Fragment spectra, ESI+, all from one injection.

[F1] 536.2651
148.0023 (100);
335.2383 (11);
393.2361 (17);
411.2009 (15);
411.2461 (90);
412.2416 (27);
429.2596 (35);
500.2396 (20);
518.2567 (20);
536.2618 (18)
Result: Likely formula C26H43NO7S ([M+Na]+, ion C26H43NNaO7S+). Class: Steroids and steroid derivatives. RT 243 s.
Peak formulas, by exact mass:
- 536.2618: precursor
- 518.2567: C26H41NNaO6S+
- 411.2461: C24H36NaO4+
Candidates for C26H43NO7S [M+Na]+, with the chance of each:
- 0.30 7-oxo-taurodeoxycholate, CC(CCC(=O)NCCS(=O)(=O)O)C1CCC2C3C(=O)CC4CC(O)CCC4(C)C3CC(O)C12C
- 0.70 not listed

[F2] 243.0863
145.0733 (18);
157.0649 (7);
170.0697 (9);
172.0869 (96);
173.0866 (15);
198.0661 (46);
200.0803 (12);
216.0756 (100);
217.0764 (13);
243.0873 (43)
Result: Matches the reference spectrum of lumichrome. Formula C12H10N4O2, ion [M+H]+, structure Cc1cc2nc3[nH]c(=O)[nH]c(=O)c3nc2cc1C. Class: Pteridines and derivatives. RT 204 s.
Peak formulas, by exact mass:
- 243.0873: precursor
- 216.0756: C11H10N3O2+
- 200.0803: C11H10N3O+
- 198.0661: C11H8N3O+
- 172.0869: C10H10N3+
- 170.0697: C10H8N3+

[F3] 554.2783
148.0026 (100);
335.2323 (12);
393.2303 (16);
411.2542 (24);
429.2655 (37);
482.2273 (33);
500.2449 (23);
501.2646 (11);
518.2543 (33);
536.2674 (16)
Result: Likely formula C26H45NO8S ([M+Na]+, ion C26H45NNaO8S+). Class: Steroids and steroid derivatives. RT 213 s.
Peak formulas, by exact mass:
- 536.2674: C26H43NNaO7S+
- 393.2303: C19H37O6S+
Candidates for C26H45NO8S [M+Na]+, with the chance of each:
- 0.08 CC(CCC(=O)NCCS(=O)(=O)O)C1CCC2C3C(O)C(O)C4CC(O)CCC4(C)C3CC(O)C12C (in silico)
- 0.04 CC(CCC(=O)NCCS(=O)(=O)O)C1CCC2C3C(O)CC4C(O)C(O)CCC4(C)C3CC(O)C12C
- 0.88 not listed

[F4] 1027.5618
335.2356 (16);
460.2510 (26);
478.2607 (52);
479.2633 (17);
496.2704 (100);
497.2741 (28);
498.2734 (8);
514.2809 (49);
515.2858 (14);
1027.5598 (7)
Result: Ion formula C52H87N2O14S2+; adduct and structure open. Class: Steroids and steroid derivatives. RT 240 s.

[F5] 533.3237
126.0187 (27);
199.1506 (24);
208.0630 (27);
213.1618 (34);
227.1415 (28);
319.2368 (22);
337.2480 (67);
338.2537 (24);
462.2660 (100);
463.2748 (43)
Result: C26H45NO7S, [M+NH4]+: Taurocholic acid or an isomer (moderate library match). CC(CCC(O)=NCCS(=O)(=O)O)C1CCC2C3C(O)CC4CC(O)CCC4(C)C3CC(O)C12C. Belongs to Lipids and lipid-like molecules > Steroids and steroid derivatives. RT 271 s.
Peak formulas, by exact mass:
- 462.2660: C26H40NO4S+
- 319.2368: C19H31N2O2+
- 227.1415: C16H19O+
- 213.1618: C16H21+
- 208.0630: C7H14NO4S+
- 199.1506: C12H23S+
- 126.0187: C5H4NO3+

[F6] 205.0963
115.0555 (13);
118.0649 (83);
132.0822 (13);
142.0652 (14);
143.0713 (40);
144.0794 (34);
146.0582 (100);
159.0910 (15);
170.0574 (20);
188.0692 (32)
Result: C11H12N2O2, seen as [M+H]+. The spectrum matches Tryptophan, NC(Cc1c[nH]c2ccccc12)C(=O)O (MSI level 2). Compound class: Organoheterocyclic compounds > Indoles and derivatives. RT 61 s.
Peak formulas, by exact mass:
- 188.0692: C11H10NO2+
- 159.0910: C10H11N2+ tryptophan immonium
- 146.0582: C9H8NO+
- 144.0794: C10H10N+
- 142.0652: C10H8N+
- 118.0649: C8H8N+ (piece *c1c[nH]c2ccccc12)

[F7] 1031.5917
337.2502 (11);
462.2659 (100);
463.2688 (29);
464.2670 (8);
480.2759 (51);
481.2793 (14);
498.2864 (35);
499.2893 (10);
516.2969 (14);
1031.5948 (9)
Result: Ion formula C52H91N2O14S2+; adduct and structure open. Class: Steroids and steroid derivatives. RT 249 s.

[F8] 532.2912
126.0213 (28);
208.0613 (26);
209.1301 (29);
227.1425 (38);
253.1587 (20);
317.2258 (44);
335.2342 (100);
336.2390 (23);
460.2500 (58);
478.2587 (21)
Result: Likely formula C26H45NO8S ([M+H]+, ion C26H46NO8S+). Class: Steroids and steroid derivatives. RT 212 s.
Peak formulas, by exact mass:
- 478.2587: C26H40NO5S+
- 460.2500: C26H38NO4S+
- 335.2342: C24H31O+
- 253.1587: C18H21O+
- 227.1425: C16H19O+
- 209.1301: C16H17+
- 208.0613: C7H14NO4S+
- 126.0213: C2H8NO3S+
Candidates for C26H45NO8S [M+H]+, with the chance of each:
- 0.04 CC(CCC(=O)NCCS(=O)(=O)O)C1CCC2(O)C3C(O)CC4CC(O)CC(O)C4(C)C3CCC12C
- 0.03 CC(CCC(=O)NCCS(=O)(=O)O)C1CCC2C3C(O)C(O)C4CC(O)CCC4(C)C3CC(O)C12C (in silico)
- 0.03 CC(CCC(=O)NCCS(=O)(=O)O)C1CCC2C3C(O)CC4CC(O)CC(O)C4(C)C3CC(O)C12C (in silico)
- 0.90 not listed

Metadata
Source given for the study: animalia
Acquired on: maXis
Preparation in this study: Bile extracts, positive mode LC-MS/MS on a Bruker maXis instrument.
Method: positive mode LC-MS/MS, maXis
Material: bile
Dataset: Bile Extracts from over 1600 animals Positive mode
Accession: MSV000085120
